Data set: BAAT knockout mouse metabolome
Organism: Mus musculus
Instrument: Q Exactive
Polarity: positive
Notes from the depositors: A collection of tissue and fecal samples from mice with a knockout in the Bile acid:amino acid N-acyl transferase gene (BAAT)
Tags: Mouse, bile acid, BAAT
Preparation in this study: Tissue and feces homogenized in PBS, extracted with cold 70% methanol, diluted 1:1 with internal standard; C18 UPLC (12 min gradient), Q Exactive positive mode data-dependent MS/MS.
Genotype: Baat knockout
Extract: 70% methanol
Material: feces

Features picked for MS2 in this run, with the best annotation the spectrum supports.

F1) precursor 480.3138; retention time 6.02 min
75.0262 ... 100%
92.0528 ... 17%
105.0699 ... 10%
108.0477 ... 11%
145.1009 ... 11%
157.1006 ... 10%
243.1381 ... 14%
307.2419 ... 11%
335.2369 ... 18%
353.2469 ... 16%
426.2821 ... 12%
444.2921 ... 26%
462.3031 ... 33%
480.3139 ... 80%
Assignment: Level 3: related to the [M+H]+ ion of a known compound, CSCCNC1CCC2(C)C(C1)CC(O)C1C2CC(O)C2(C)C(C(C)CCC(=O)O)CCC12, with -H2 (-2.0157 Da). So [M+H]+ of C27H45NO4S. Reads as two fewer hydrogens (one more ring or double bond). The scaffold is a hypothesis.
Fragment ions: m/z 75.0262 C3H7S+; m/z 92.0528 C3H10NS+; m/z 105.0699 C8H9+; m/z 145.1009 C11H13+; m/z 157.1006 C12H13+; m/z 243.1381 C16H19O2+; m/z 335.2369 C24H31O+; m/z 353.2469 C24H33O2+; m/z 444.2921 C27H42NO2S+ loss of 2 H2O; m/z 462.3031 C27H44NO3S+ loss of H2O; m/z 480.3139 precursor

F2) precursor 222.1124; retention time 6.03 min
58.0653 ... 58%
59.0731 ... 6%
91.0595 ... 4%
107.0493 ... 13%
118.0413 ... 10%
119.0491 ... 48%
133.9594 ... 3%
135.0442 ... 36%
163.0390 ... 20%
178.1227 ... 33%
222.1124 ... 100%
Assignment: The ion is C12H16NO3+.
Fragment ions: m/z 58.0653 C3H8N+; m/z 107.0493 C7H7O+; m/z 118.0413 C8H6O+•; m/z 119.0491 C8H7O+; m/z 135.0442 C8H7O2+ loss of C4H9NO; m/z 163.0390 C9H7O3+ loss of C3H9N; m/z 178.1227 C11H16NO+ loss of CO2; m/z 222.1124 precursor

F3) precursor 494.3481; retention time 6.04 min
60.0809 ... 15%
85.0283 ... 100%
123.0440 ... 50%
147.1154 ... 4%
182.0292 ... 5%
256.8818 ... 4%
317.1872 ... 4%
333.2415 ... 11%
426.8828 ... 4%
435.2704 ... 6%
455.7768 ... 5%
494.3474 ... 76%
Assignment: acylcarnitine; CAR 21:4;O2; C28H47NO6; [M+H]+. The places of the oxygens and of any double bond are not determined.
Fragment ions: m/z 60.0809 C3H10N+; m/z 85.0283 C4H5O2+; m/z 123.0440 C7H7O2+; m/z 333.2415 C21H33O3+; m/z 494.3474 precursor

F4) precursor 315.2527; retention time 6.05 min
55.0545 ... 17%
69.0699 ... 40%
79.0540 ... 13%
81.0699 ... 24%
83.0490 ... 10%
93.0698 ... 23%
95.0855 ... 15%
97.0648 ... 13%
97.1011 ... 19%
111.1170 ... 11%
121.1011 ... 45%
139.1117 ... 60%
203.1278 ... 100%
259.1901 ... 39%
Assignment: [M+H]+ of Dibutyl sebacate (C18H34O4); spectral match. C(CC)COC(=O)CCCCCCCCC(=O)OCCCC No standard was run, so an isomer is possible. Class: Lipids and lipid-like molecules / Fatty Acyls.
Fragment ions: m/z 55.0545 C4H7+; m/z 69.0699 C5H9+; m/z 79.0540 C6H7+; m/z 81.0699 C6H9+; m/z 83.0490 C5H7O+; m/z 93.0698 C7H9+; m/z 95.0855 C7H11+; m/z 97.0648 C6H9O+; m/z 97.1011 C7H13+; m/z 111.1170 C8H15+; m/z 121.1011 C9H13+; m/z 139.1117 C9H15O+; m/z 203.1278 C10H19O4+; m/z 259.1901 C14H27O4+ (piece *OC(=O)CCCCCCCCC(=O)OCCCC)

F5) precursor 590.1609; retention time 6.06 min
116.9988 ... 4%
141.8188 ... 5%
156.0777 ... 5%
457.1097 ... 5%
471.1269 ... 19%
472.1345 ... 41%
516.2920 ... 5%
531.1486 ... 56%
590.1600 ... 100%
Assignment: Not annotated.

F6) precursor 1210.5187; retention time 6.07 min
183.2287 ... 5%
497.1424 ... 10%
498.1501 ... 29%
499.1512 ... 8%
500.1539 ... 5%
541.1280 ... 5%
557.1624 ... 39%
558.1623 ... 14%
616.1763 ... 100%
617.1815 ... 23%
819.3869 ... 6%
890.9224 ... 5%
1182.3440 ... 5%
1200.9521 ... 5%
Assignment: No confident match or formula.

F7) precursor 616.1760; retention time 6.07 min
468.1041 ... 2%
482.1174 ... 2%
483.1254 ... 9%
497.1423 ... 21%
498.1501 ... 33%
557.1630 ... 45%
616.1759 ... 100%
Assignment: No annotation.

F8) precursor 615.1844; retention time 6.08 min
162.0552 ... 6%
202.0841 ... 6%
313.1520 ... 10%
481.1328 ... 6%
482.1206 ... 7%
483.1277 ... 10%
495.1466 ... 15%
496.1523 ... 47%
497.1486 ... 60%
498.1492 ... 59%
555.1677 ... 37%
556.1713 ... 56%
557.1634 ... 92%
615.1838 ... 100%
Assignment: Unknown.

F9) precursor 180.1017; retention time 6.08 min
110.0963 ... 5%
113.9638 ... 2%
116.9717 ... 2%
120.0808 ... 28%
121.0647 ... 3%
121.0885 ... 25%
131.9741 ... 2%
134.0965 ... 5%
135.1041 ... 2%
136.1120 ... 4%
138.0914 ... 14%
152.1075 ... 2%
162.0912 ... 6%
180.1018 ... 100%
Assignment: The ion is C10H14NO2+. Likely class: Pyridines and derivatives.
Fragment ions: m/z 110.0963 C7H12N+ loss of C3H2O2; m/z 120.0808 C8H10N+ loss of C2H4O2; m/z 121.0647 C8H9O+ loss of C2H5NO; m/z 121.0885 C8H11N+•; m/z 134.0965 C9H12N+ loss of CH2O2; m/z 136.1120 C9H14N+ loss of CO2; m/z 138.0914 C8H12NO+ loss of C2H2O; m/z 152.1075 C9H14NO+ loss of CO; m/z 162.0912 C10H12NO+ loss of H2O; m/z 180.1018 precursor

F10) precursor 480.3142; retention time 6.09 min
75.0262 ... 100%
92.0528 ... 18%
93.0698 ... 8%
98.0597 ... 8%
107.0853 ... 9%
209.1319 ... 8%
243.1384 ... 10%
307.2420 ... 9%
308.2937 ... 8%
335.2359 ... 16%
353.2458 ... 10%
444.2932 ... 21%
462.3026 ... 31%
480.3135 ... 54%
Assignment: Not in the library, but it fragments like a known compound (CSCCNC1CCC2(C)C(C1)CC(O)C1C2CC(O)C2(C)C(C(C)CCC(=O)O)CCC12) offset by -2.0157 = -H2. So [M+H]+ of C27H45NO4S. Suggests two fewer hydrogens (one more ring or double bond). Treat the relationship as a lead only.
Fragment ions: m/z 75.0262 C3H7S+; m/z 92.0528 C3H10NS+; m/z 93.0698 C7H9+; m/z 107.0853 C8H11+; m/z 209.1319 C16H17+; m/z 243.1384 C16H19O2+; m/z 335.2359 C24H31O+; m/z 444.2932 C27H42NO2S+ loss of 2 H2O; m/z 462.3026 C27H44NO3S+ loss of H2O; m/z 480.3135 precursor

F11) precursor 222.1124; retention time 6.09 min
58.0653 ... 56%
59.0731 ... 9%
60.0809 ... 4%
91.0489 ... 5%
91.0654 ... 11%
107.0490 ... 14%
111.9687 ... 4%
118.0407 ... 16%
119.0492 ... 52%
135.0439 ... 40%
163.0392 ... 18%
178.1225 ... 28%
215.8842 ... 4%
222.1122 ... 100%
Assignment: The ion is C12H16NO3+.
Fragment ions: m/z 58.0653 C3H8N+; m/z 60.0809 C3H10N+; m/z 107.0490 C7H7O+; m/z 118.0407 C8H6O+•; m/z 119.0492 C8H7O+; m/z 135.0439 C8H7O2+ loss of C4H9NO; m/z 163.0392 C9H7O3+ loss of C3H9N; m/z 178.1225 C11H16NO+ loss of CO2; m/z 222.1122 precursor

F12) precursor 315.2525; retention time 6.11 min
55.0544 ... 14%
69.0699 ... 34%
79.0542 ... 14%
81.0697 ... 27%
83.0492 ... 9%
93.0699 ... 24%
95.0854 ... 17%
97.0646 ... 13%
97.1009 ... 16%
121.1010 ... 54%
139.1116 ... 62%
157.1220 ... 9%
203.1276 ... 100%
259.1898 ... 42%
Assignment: Dibutyl sebacate, C18H34O4, [M+H]+, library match (level 2). SMILES CCCCOC(=O)CCCCCCCCC(=O)OCCCC A positional isomer or stereoisomer could give the same spectrum. Belongs to Fatty Acyls.
Fragment ions: m/z 55.0544 C4H7+; m/z 69.0699 C5H9+; m/z 79.0542 C6H7+; m/z 81.0697 C6H9+; m/z 83.0492 C5H7O+; m/z 93.0699 C7H9+; m/z 95.0854 C7H11+; m/z 97.0646 C6H9O+; m/z 97.1009 C7H13+; m/z 121.1010 C9H13+; m/z 139.1116 C9H15O+; m/z 157.1220 C9H17O2+ (piece *CCCCC(=O)OCCCC); m/z 203.1276 C10H19O4+; m/z 259.1898 C14H27O4+ (piece *OC(=O)CCCCCCCCC(=O)OCCCC)

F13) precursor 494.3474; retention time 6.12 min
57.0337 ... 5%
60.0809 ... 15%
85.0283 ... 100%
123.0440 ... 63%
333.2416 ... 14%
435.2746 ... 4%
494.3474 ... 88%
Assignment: acylcarnitine; CAR 21:4;O2; C28H47NO6; [M+H]+. The places of the oxygens and of any double bond are not determined.
Fragment ions: m/z 57.0337 C3H5O+; m/z 60.0809 C3H10N+; m/z 85.0283 C4H5O2+; m/z 123.0440 C7H7O2+; m/z 333.2416 C21H33O3+; m/z 435.2746 C25H39O6+ loss of C3H9N; m/z 494.3474 precursor

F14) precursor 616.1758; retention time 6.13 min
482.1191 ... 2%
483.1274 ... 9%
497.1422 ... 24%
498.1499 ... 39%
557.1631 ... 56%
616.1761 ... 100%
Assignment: No annotation.

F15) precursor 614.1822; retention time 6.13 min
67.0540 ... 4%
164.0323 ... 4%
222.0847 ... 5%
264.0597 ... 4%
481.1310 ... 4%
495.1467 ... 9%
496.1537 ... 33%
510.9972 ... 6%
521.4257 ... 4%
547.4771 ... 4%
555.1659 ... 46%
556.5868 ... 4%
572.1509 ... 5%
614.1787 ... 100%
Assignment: Not annotated.

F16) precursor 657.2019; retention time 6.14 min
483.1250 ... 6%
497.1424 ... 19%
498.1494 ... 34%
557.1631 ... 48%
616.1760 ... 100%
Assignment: No annotation.

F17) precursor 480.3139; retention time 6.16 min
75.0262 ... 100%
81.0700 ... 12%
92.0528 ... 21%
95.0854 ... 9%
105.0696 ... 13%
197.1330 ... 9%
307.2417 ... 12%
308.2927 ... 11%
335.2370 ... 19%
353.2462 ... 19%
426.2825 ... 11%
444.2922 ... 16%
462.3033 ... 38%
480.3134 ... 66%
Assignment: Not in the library, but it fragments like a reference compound (CSCCNC1CCC2(C)C(C1)CC(O)C1C2CC(O)C2(C)C(C(C)CCC(=O)O)CCC12) offset by -2.0157 = -H2. So [M+H]+ of C27H45NO4S. The link is tentative.
Fragment ions: m/z 75.0262 C3H7S+; m/z 81.0700 C6H9+; m/z 92.0528 C3H10NS+; m/z 95.0854 C7H11+; m/z 105.0696 C8H9+; m/z 197.1330 C15H17+; m/z 335.2370 C24H31O+; m/z 353.2462 C24H33O2+; m/z 444.2922 C27H42NO2S+ loss of 2 H2O; m/z 462.3033 C27H44NO3S+ loss of H2O; m/z 480.3134 precursor

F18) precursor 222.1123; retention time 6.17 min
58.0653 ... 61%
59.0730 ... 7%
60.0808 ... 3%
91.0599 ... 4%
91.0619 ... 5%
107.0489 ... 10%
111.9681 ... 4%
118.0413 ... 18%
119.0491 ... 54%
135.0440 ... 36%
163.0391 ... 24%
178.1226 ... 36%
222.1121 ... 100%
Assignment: The ion is C12H16NO3+.
Fragment ions: m/z 58.0653 C3H8N+; m/z 60.0808 C3H10N+; m/z 107.0489 C7H7O+; m/z 118.0413 C8H6O+•; m/z 119.0491 C8H7O+; m/z 135.0440 C8H7O2+ loss of C4H9NO; m/z 163.0391 C9H7O3+ loss of C3H9N; m/z 178.1226 C11H16NO+ loss of CO2; m/z 222.1121 precursor

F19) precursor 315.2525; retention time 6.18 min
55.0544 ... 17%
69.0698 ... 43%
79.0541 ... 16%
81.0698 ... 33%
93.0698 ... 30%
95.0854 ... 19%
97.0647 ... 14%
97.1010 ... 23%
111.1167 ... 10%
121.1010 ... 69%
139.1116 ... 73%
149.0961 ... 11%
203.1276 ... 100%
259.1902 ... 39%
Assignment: Dibutyl sebacate, C18H34O4, [M+H]+, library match (level 2). SMILES CCCCOC(=O)CCCCCCCCC(=O)OCCCC. Belongs to Fatty Acyls.
Fragment ions: m/z 55.0544 C4H7+; m/z 69.0698 C5H9+; m/z 79.0541 C6H7+; m/z 81.0698 C6H9+; m/z 93.0698 C7H9+; m/z 95.0854 C7H11+; m/z 97.0647 C6H9O+; m/z 97.1010 C7H13+; m/z 111.1167 C8H15+; m/z 121.1010 C9H13+; m/z 139.1116 C9H15O+; m/z 149.0961 C10H13O+; m/z 203.1276 C10H19O4+; m/z 259.1902 C14H27O4+ (piece *OC(=O)CCCCCCCCC(=O)OCCCC)

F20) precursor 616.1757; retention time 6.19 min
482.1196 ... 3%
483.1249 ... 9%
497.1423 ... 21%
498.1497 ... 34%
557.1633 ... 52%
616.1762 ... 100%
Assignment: No confident match or formula.

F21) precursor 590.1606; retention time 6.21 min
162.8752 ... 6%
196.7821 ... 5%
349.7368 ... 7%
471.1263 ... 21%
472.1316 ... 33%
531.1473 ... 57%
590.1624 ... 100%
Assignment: Unknown.

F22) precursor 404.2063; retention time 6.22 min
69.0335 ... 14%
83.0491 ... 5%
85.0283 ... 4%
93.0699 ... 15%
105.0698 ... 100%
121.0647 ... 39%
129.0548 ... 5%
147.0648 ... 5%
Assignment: C22H30NO6+; most likely C22H26O6 as [M+NH4]+. No structure assigned.
Fragment ions: m/z 69.0335 C4H5O+; m/z 83.0491 C5H7O+; m/z 85.0283 C4H5O2+; m/z 93.0699 C7H9+; m/z 105.0698 C8H9+; m/z 121.0647 C8H9O+; m/z 129.0548 C6H9O3+; m/z 147.0648 C6H11O4+
Chance of each structure for C22H26O6 [M+NH4]+: Cc1ccc(C2OC3COC(c4ccc(C)cc4)OC3C(C(O)CO)O2)cc1, p=47%; Cc1ccc(C2OCC(C(O)C(O)C3COC(c4ccc(C)cc4)O3)O2)cc1, p=9%; Cc1ccccc1C1OC2COC(c3ccccc3C)OC2C(C(O)CO)O1, p=4%; Cc1ccc(C2OCC(C3OC(c4ccc(C)cc4)OC3C(O)CO)O2)cc1, p=3%; something else, p=37%

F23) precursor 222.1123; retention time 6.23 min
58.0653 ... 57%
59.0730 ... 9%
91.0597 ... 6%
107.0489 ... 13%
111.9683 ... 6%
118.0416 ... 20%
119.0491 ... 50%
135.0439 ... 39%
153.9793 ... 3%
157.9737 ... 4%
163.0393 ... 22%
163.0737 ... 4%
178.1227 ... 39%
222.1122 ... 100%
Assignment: The ion is C12H16NO3+.
Fragment ions: m/z 58.0653 C3H8N+; m/z 107.0489 C7H7O+; m/z 118.0416 C8H6O+•; m/z 119.0491 C8H7O+; m/z 135.0439 C8H7O2+ loss of C4H9NO; m/z 163.0393 C9H7O3+ loss of C3H9N; m/z 178.1227 C11H16NO+ loss of CO2; m/z 222.1122 precursor

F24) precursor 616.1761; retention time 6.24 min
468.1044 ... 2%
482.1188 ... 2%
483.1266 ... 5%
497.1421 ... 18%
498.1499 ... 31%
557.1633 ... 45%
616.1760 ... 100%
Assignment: Not annotated.

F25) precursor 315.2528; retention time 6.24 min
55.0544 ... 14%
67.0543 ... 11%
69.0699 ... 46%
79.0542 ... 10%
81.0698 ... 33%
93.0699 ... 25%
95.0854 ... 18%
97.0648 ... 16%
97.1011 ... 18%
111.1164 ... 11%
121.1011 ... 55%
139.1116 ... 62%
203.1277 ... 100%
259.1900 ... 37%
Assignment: Dibutyl sebacate, C18H34O4, [M+H]+, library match (level 2). SMILES CCCCOC(=O)CCCCCCCCC(=O)OCCCC. Compound class: Lipids and lipid-like molecules > Fatty Acyls.
Fragment ions: m/z 55.0544 C4H7+; m/z 67.0543 C5H7+; m/z 69.0699 C5H9+; m/z 79.0542 C6H7+; m/z 81.0698 C6H9+; m/z 93.0699 C7H9+; m/z 95.0854 C7H11+; m/z 97.0648 C6H9O+; m/z 97.1011 C7H13+; m/z 111.1164 C8H15+; m/z 121.1011 C9H13+; m/z 139.1116 C9H15O+; m/z 203.1277 C10H19O4+; m/z 259.1900 C14H27O4+ (piece *OC(=O)CCCCCCCCC(=O)OCCCC)

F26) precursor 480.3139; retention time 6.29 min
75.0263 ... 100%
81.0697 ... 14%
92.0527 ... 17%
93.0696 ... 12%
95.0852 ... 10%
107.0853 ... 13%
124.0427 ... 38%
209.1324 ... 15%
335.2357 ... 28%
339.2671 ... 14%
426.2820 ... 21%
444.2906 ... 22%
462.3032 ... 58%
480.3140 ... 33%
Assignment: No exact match. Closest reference: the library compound, CSCCNC1CCC2(C)C(C1)CC(O)C1C2CC(O)C2(C)C(C(C)CCC(=O)O)CCC12 ([M+H]+ 482.3299), shifted by -2.0157 (-H2). So [M+H]+ of C27H45NO4S. The scaffold is a hypothesis.
Fragment ions: m/z 75.0263 C3H7S+; m/z 81.0697 C6H9+; m/z 92.0527 C3H10NS+; m/z 93.0696 C7H9+; m/z 95.0852 C7H11+; m/z 107.0853 C8H11+; m/z 209.1324 C16H17+; m/z 335.2357 C24H31O+; m/z 462.3032 C27H44NO3S+ loss of H2O; m/z 480.3140 precursor

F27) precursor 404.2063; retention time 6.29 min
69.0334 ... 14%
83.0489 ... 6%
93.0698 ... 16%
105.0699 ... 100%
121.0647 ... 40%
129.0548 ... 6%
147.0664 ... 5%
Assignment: C22H30NO6+; most likely C22H26O6 as [M+NH4]+. No structure assigned.
Fragment ions: m/z 69.0334 C4H5O+; m/z 83.0489 C5H7O+; m/z 93.0698 C7H9+; m/z 105.0699 C8H9+; m/z 121.0647 C8H9O+; m/z 129.0548 C6H9O3+
Chance of each structure for C22H26O6 [M+NH4]+: Cc1ccc(C2OC3COC(c4ccc(C)cc4)OC3C(C(O)CO)O2)cc1, p=47%; Cc1ccc(C2OCC(C(O)C(O)C3COC(c4ccc(C)cc4)O3)O2)cc1, p=9%; Cc1ccccc1C1OC2COC(c3ccccc3C)OC2C(C(O)CO)O1, p=4%; Cc1ccc(C2OCC(C3OC(c4ccc(C)cc4)OC3C(O)CO)O2)cc1, p=3%; something else, p=37%

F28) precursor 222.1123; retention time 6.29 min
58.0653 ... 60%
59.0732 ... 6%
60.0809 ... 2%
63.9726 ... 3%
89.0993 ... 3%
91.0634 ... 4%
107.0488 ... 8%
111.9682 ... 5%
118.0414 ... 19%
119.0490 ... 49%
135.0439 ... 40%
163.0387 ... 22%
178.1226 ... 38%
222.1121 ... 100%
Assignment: The ion is C12H16NO3+.
Fragment ions: m/z 58.0653 C3H8N+; m/z 60.0809 C3H10N+; m/z 107.0488 C7H7O+; m/z 118.0414 C8H6O+•; m/z 119.0490 C8H7O+; m/z 135.0439 C8H7O2+ loss of C4H9NO; m/z 163.0387 C9H7O3+ loss of C3H9N; m/z 178.1226 C11H16NO+ loss of CO2; m/z 222.1121 precursor

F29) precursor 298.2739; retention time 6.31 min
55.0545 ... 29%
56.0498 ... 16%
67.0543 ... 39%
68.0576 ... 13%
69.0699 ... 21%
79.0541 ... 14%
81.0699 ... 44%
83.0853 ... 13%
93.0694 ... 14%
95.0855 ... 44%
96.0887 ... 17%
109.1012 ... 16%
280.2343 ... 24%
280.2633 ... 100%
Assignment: The ion is C18H36NO2+.
Fragment ions: m/z 55.0545 C4H7+; m/z 56.0498 C3H6N+; m/z 67.0543 C5H7+; m/z 69.0699 C5H9+; m/z 79.0541 C6H7+; m/z 81.0699 C6H9+; m/z 83.0853 C6H11+; m/z 93.0694 C7H9+; m/z 95.0855 C7H11+; m/z 109.1012 C8H13+; m/z 280.2633 C18H34NO+ loss of H2O

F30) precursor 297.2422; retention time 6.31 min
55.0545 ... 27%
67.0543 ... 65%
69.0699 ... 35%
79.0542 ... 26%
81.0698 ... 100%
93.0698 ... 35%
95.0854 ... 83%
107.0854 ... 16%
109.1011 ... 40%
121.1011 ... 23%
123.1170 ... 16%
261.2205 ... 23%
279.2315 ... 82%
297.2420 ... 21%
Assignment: The ion is C18H33O3+.
Fragment ions: m/z 55.0545 C4H7+; m/z 67.0543 C5H7+; m/z 69.0699 C5H9+; m/z 79.0542 C6H7+; m/z 81.0698 C6H9+; m/z 93.0698 C7H9+; m/z 95.0854 C7H11+; m/z 107.0854 C8H11+; m/z 109.1011 C8H13+; m/z 121.1011 C9H13+; m/z 123.1170 C9H15+; m/z 261.2205 C18H29O+ loss of 2 H2O; m/z 279.2315 C18H31O2+ loss of H2O; m/z 297.2420 precursor

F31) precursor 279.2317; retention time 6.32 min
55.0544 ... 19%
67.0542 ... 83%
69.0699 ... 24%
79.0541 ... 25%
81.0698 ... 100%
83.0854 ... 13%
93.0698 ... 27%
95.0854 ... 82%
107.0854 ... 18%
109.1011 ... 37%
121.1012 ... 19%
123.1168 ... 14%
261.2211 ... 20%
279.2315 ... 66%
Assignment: The ion is C18H31O2+. Likely class: Fatty Acyls.
Fragment ions: m/z 55.0544 C4H7+; m/z 67.0542 C5H7+; m/z 69.0699 C5H9+; m/z 79.0541 C6H7+; m/z 81.0698 C6H9+; m/z 83.0854 C6H11+; m/z 93.0698 C7H9+; m/z 95.0854 C7H11+; m/z 107.0854 C8H11+; m/z 109.1011 C8H13+; m/z 121.1012 C9H13+; m/z 123.1168 C9H15+; m/z 261.2211 C18H29O+ loss of H2O; m/z 279.2315 precursor

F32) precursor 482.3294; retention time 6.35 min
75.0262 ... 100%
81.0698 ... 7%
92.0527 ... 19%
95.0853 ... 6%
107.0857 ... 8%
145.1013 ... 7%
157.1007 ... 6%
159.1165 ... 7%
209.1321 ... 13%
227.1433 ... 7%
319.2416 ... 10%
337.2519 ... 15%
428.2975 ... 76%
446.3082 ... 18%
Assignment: C27H48NO4S+; most likely C27H47NO4S as [M+H]+. No structure assigned. Likely class: Steroids and steroid derivatives.
Fragment ions: m/z 75.0262 C3H7S+; m/z 81.0698 C6H9+; m/z 92.0527 C3H10NS+; m/z 95.0853 C7H11+; m/z 107.0857 C8H11+; m/z 145.1013 C11H13+; m/z 157.1007 C12H13+; m/z 159.1165 C12H15+; m/z 209.1321 C16H17+; m/z 227.1433 C16H19O+; m/z 319.2416 C24H31+; m/z 337.2519 C24H33O+; m/z 428.2975 C27H42NOS+ loss of 3 H2O; m/z 446.3082 C27H44NO2S+ loss of 2 H2O
Chance of each structure for C27H47NO4S [M+H]+: CSCCNC(=O)CCC(C)C1CCC2C3C(O)CC4CC(O)CCC4(C)C3CC(O)C12C, p=45%; CSCCNC(=O)CCC(C)C1CCC2C3C(O)C(O)C4CC(O)CCC4(C)C3CCC12C, p=14%; CSCCNC(=O)CCC(C)C1C(O)CC2C3C(O)CC4CC(O)CCC4(C)C3CCC21C (in silico), p=3%; something else, p=38%

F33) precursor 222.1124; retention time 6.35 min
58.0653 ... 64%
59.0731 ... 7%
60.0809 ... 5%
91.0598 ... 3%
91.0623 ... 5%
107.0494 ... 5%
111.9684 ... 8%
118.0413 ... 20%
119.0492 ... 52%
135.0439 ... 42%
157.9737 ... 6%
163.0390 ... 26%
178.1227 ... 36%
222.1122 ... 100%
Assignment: The ion is C12H16NO3+.
Fragment ions: m/z 58.0653 C3H8N+; m/z 60.0809 C3H10N+; m/z 107.0494 C7H7O+; m/z 118.0413 C8H6O+•; m/z 119.0492 C8H7O+; m/z 135.0439 C8H7O2+ loss of C4H9NO; m/z 163.0390 C9H7O3+ loss of C3H9N; m/z 178.1227 C11H16NO+ loss of CO2; m/z 222.1122 precursor
